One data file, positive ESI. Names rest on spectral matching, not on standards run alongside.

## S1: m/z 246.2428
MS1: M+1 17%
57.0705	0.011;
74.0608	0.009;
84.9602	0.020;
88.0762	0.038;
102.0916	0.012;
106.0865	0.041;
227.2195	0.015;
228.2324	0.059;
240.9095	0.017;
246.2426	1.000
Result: The ion is C14H32NO2+. Class: Fatty Acyls. (p = 1.00). Retention time: 475 s. Collision energy 35.
Peak assignments: 246.2426 C14H32NO2+ (precursor); 228.2324 C14H30NO+ (H2O lost); 57.0705 C4H9+

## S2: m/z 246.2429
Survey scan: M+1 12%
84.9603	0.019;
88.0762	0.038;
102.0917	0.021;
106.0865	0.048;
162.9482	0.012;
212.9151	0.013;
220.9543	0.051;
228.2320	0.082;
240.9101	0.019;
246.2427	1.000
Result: The ion is C14H32NO2+. (p = 1.00). Retention time: 485 s. Collision energy 35.
Peak assignments: 246.2427 C14H32NO2+ (precursor); 228.2320 C14H30NO+ (H2O lost)

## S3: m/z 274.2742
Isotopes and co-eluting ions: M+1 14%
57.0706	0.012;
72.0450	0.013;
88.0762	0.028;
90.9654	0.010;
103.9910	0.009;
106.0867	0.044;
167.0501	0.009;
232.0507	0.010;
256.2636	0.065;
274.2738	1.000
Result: Likely formula C16H35NO2 ([M+H]+, ion C16H36NO2+). (p = 0.80). Retention time: 517 s. Collision energy 35.
Structure candidates, most likely first: Lauryldiethanolamine, CCCCCCCCCCCCN(CCO)CCO as [M+H]+: 23%; Palmitic acid, CCCCCCCCCCCCCCCC(=O)O as [M+NH4]+: 14%; other: 63%
Peak assignments: 274.2738 C16H36NO2+ (precursor); 256.2636 C16H34NO+ (H2O lost); 106.0867 C4H12NO2+; 88.0762 C4H10NO+; 72.0450 C3H6NO+; 57.0706 C4H9+

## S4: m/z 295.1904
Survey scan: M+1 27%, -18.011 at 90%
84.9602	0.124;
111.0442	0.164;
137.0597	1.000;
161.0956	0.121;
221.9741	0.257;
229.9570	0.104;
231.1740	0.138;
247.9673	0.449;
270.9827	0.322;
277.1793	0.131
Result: The ion is C17H27O4+. (p = 0.97). Retention time: 534 s. Collision energy 35.
Peak assignments: 231.1740 C16H23O+ (CH2O2 + H2O lost); 161.0956 C11H13O+; 137.0597 C8H9O2+; 111.0442 C6H7O2+

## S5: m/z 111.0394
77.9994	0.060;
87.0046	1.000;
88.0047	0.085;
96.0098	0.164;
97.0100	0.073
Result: No confident match or formula. Retention time: 549 s. Collision energy 35.

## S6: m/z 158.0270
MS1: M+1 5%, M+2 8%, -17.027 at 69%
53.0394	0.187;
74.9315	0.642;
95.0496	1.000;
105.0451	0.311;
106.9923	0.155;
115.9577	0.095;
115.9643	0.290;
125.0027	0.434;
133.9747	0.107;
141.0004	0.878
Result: The ion is C6H8NO2S+. (p = 1.00). Retention time: 569 s. Collision energy 35.
Peak assignments: 141.0004 C6H5O2S+ (NH3 lost); 95.0496 C6H7O+ (HNOS lost); 53.0394 C4H5+

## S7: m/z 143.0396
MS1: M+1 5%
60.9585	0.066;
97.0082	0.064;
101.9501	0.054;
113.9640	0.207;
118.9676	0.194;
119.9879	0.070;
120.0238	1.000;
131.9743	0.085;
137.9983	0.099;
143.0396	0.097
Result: Not annotated. Retention time: 572 s. Collision energy 35.

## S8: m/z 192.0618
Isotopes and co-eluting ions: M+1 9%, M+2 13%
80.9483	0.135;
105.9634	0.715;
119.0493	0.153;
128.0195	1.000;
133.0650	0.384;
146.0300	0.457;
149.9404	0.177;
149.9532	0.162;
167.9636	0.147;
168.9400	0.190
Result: No annotation. Retention time: 589 s. Collision energy 35.

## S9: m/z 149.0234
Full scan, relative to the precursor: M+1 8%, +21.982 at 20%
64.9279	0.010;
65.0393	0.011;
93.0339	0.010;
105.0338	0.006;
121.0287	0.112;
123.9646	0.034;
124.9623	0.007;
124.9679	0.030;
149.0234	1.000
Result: The ion is C8H5O3+. Possibly formed in the source. (p = 0.99). Retention time: 605 s. Collision energy 35.
Peak assignments: 149.0234 C8H5O3+ (precursor); 121.0287 C7H5O2+ (CO lost); 105.0338 C7H5O+ (CO2 lost); 93.0339 C6H5O+ (C2O2 lost); 65.0393 C5H5+ (C3O3 lost)

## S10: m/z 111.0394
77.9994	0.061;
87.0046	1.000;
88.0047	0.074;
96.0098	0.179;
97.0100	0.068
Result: Unassigned. Retention time: 644 s. Collision energy 35.

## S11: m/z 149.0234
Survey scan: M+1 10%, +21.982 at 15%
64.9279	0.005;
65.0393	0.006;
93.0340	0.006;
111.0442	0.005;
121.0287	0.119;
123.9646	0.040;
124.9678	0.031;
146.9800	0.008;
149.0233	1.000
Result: The ion is C8H5O3+. Possibly formed in the source. (p = 0.99). Retention time: 659 s. Collision energy 35.
Peak assignments: 149.0233 C8H5O3+ (precursor); 121.0287 C7H5O2+ (CO lost); 93.0340 C6H5O+ (C2O2 lost); 65.0393 C5H5+ (C3O3 lost)

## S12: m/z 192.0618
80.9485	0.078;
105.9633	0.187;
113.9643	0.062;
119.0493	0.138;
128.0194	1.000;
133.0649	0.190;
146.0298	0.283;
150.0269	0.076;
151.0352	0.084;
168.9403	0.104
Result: No annotation. Retention time: 670 s. Collision energy 35.

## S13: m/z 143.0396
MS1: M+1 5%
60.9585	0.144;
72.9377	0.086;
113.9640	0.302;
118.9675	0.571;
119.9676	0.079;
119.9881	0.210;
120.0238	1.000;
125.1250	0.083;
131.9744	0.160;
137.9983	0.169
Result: Unassigned. Retention time: 676 s. Collision energy 35.

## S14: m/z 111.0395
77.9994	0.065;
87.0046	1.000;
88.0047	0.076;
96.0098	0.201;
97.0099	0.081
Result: Unassigned. Retention time: 738 s. Collision energy 35.

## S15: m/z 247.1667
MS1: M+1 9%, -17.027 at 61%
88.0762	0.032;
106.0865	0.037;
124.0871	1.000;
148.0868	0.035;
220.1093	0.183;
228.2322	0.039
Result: The ion is C12H19N6+. (p = 0.97). Retention time: 765 s. Collision energy 35.
Peak assignments: 124.0871 C6H10N3+

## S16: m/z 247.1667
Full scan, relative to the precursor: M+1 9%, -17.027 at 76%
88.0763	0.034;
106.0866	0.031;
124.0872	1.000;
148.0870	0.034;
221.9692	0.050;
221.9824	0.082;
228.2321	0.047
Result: The ion is C12H19N6+. (p = 0.97). Retention time: 786 s. Collision energy 35.
Peak assignments: 124.0872 C6H10N3+

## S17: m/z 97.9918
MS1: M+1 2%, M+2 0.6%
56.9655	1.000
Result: No confident match or formula. Retention time: 796 s. Collision energy 35.

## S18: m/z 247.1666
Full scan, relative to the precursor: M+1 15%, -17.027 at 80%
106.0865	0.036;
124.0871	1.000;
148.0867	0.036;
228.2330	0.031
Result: The ion is C12H19N6+. (p = 0.97). Retention time: 807 s. Collision energy 35.
Peak assignments: 124.0871 C6H10N3+

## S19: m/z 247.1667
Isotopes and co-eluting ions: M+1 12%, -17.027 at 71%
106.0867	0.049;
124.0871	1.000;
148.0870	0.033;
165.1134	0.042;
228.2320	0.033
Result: The ion is C12H19N6+. (p = 0.97). Retention time: 830 s. Collision energy 35.
Peak assignments: 165.1134 C8H13N4+ (C4H6N2 lost); 124.0871 C6H10N3+

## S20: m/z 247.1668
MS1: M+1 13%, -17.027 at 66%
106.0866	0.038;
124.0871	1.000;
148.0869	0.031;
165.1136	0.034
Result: The ion is C12H19N6+. (p = 0.97). Retention time: 840 s. Collision energy 35.
Peak assignments: 124.0871 C6H10N3+

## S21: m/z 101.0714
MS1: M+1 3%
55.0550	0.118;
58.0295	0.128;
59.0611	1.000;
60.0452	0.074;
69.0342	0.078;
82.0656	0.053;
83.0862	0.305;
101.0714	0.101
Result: Likely formula C4H8N2O ([M+H]+, ion C4H9N2O+). Class: Carboxylic acids and derivatives. (p = 0.90). Retention time: 844 s. Collision energy 35.
Structure candidates for C4H8N2O [M+H]+, most likely first: CC(=O)N(C)C=N (in silico): 20%; other: 80%
Peak assignments: 101.0714 C4H9N2O+ (precursor); 60.0452 C2H6NO+ (C2H3N lost); 59.0611 C2H7N2+ (C2H2O lost); 58.0295 C2H4NO+ (C2H5N lost)

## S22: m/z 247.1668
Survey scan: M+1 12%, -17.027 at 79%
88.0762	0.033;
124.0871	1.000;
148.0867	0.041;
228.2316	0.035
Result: The ion is C12H19N6+. (p = 0.97). Retention time: 851 s. Collision energy 35.
Peak assignments: 148.0867 C8H10N3+ (C4H9N3 lost); 124.0871 C6H10N3+

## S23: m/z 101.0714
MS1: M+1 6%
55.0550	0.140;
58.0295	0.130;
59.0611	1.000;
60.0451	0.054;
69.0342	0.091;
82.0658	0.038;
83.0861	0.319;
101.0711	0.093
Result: Likely formula C4H8N2O ([M+H]+, ion C4H9N2O+). (p = 0.90). Retention time: 855 s. Collision energy 35.
Structure candidates for C4H8N2O [M+H]+, most likely first: CC(=O)N(C)C=N (in silico): 20%; other: 80%
Peak assignments: 101.0711 C4H9N2O+ (precursor); 60.0451 C2H6NO+ (C2H3N lost); 59.0611 C2H7N2+ (C2H2O lost); 58.0295 C2H4NO+ (C2H5N lost)

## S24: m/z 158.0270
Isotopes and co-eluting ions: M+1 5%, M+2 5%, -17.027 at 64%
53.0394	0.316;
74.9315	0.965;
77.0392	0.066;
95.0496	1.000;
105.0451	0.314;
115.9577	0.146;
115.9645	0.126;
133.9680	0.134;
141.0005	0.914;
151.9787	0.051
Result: The ion is C6H8NO2S+. Class: Benzene and substituted derivatives. (p = 1.00). Retention time: 871 s. Collision energy 35.
Peak assignments: 141.0005 C6H5O2S+ (NH3 lost); 95.0496 C6H7O+ (HNOS lost); 77.0392 C6H5+ (H3NO2S lost); 53.0394 C4H5+

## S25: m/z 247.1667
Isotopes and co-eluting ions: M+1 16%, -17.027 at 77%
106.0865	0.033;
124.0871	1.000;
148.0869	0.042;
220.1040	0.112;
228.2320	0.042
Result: The ion is C12H19N6+. (p = 0.97). Retention time: 871 s. Collision energy 35.
Peak assignments: 148.0869 C8H10N3+ (C4H9N3 lost); 124.0871 C6H10N3+

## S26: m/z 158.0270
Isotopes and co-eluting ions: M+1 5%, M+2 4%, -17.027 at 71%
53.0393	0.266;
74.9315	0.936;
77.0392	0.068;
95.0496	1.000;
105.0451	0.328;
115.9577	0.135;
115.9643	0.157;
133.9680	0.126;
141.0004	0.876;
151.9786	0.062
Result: The ion is C6H8NO2S+. (p = 1.00). Retention time: 881 s. Collision energy 35.
Peak assignments: 141.0004 C6H5O2S+ (NH3 lost); 95.0496 C6H7O+ (HNOS lost); 77.0392 C6H5+ (H3NO2S lost); 53.0393 C4H5+

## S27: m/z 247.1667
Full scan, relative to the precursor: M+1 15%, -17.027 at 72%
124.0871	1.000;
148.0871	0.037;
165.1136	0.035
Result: The ion is C12H19N6+. (p = 0.97). Retention time: 882 s. Collision energy 35.
Peak assignments: 124.0871 C6H10N3+

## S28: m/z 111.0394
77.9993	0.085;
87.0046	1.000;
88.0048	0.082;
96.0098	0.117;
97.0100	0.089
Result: No confident match or formula. Retention time: 883 s. Collision energy 35.

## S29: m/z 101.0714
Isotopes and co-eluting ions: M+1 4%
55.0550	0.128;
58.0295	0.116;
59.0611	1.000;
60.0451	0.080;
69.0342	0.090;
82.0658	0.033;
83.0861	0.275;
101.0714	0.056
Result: Likely formula C4H8N2O ([M+H]+, ion C4H9N2O+). (p = 0.90). Retention time: 887 s. Collision energy 35.
Structure candidates for C4H8N2O [M+H]+, most likely first: CC(=O)N(C)C=N (in silico): 20%; other: 80%
Peak assignments: 101.0714 C4H9N2O+ (precursor); 60.0451 C2H6NO+ (C2H3N lost); 59.0611 C2H7N2+ (C2H2O lost); 58.0295 C2H4NO+ (C2H5N lost)

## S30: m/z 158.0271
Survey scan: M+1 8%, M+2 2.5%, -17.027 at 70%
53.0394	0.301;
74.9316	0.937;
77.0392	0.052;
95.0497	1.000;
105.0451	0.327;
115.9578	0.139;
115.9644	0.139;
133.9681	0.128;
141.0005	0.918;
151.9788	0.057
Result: The ion is C6H8NO2S+. (p = 1.00). Retention time: 891 s. Collision energy 35.
Peak assignments: 141.0005 C6H5O2S+ (NH3 lost); 95.0497 C6H7O+ (HNOS lost); 77.0392 C6H5+ (H3NO2S lost); 53.0394 C4H5+

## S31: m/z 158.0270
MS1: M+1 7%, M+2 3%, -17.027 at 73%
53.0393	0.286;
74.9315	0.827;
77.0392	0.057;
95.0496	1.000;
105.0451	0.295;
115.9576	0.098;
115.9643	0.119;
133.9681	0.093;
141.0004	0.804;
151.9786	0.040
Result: The ion is C6H8NO2S+. (p = 1.00). Retention time: 902 s. Collision energy 35.
Peak assignments: 141.0004 C6H5O2S+ (NH3 lost); 95.0496 C6H7O+ (HNOS lost); 77.0392 C6H5+ (H3NO2S lost); 53.0393 C4H5+

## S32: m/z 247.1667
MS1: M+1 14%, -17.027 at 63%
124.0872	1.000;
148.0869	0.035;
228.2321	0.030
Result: The ion is C12H19N6+. (p = 0.97). Retention time: 903 s. Collision energy 35.
Peak assignments: 124.0872 C6H10N3+

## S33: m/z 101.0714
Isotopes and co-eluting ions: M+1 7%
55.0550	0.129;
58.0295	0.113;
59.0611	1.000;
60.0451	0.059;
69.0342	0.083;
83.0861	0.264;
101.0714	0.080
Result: Likely formula C4H8N2O ([M+H]+, ion C4H9N2O+). (p = 0.90). Retention time: 907 s. Collision energy 35.
Structure candidates for C4H8N2O [M+H]+, most likely first: CC(=O)N(C)C=N (in silico): 20%; other: 80%
Peak assignments: 101.0714 C4H9N2O+ (precursor); 60.0451 C2H6NO+ (C2H3N lost); 59.0611 C2H7N2+ (C2H2O lost); 58.0295 C2H4NO+ (C2H5N lost)

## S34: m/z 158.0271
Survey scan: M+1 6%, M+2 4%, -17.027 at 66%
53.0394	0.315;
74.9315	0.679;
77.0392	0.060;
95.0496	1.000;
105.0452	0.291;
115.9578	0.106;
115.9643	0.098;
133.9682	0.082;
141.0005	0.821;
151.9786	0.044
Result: The ion is C6H8NO2S+. (p = 1.00). Retention time: 912 s. Collision energy 35.
Peak assignments: 141.0005 C6H5O2S+ (NH3 lost); 95.0496 C6H7O+ (HNOS lost); 77.0392 C6H5+ (H3NO2S lost); 53.0394 C4H5+

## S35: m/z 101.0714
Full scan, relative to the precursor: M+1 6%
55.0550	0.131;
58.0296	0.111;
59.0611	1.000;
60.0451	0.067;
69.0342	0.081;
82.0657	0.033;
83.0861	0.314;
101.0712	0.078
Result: Likely formula C4H8N2O ([M+H]+, ion C4H9N2O+). (p = 0.90). Retention time: 918 s. Collision energy 35.
Structure candidates for C4H8N2O [M+H]+, most likely first: CC(=O)N(C)C=N (in silico): 20%; other: 80%
Peak assignments: 101.0712 C4H9N2O+ (precursor); 60.0451 C2H6NO+ (C2H3N lost); 59.0611 C2H7N2+ (C2H2O lost); 58.0296 C2H4NO+ (C2H5N lost)

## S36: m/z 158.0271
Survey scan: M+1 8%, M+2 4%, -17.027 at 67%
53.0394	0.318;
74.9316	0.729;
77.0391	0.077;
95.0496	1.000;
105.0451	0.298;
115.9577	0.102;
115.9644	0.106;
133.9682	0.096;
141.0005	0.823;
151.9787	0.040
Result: The ion is C6H8NO2S+. Class: Benzene and substituted derivatives. (p = 1.00). Retention time: 922 s. Collision energy 35.
Peak assignments: 141.0005 C6H5O2S+ (NH3 lost); 95.0496 C6H7O+ (HNOS lost); 77.0391 C6H5+ (H3NO2S lost); 53.0394 C4H5+

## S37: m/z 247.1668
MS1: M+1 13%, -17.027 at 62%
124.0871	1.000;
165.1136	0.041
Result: The ion is C12H19N6+. (p = 0.97). Retention time: 923 s. Collision energy 35.
Peak assignments: 165.1136 C8H13N4+ (C4H6N2 lost); 124.0871 C6H10N3+

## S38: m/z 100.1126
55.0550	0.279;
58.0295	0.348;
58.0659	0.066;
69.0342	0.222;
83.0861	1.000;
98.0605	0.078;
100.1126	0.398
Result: Putatively Cyclohexylamine (C6H13N, [M+H]+): NC1CCCCC1. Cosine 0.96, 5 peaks. Retention time: 935 s. Collision energy 35.
Peak assignments: 100.1126 C6H14N+ (precursor); 83.0861 C6H11+ (NH3 lost); 55.0550 C4H7+ (C2H7N lost)

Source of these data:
Acquired on: Thermo Q Exactive HF hybrid Orbitrap
Run type: pooled QC
Sample: material: Phytoplankton
Project: Kīlauea lava fuels phytoplankton bloom in the North Pacific Ocean - study of particulate metabolites
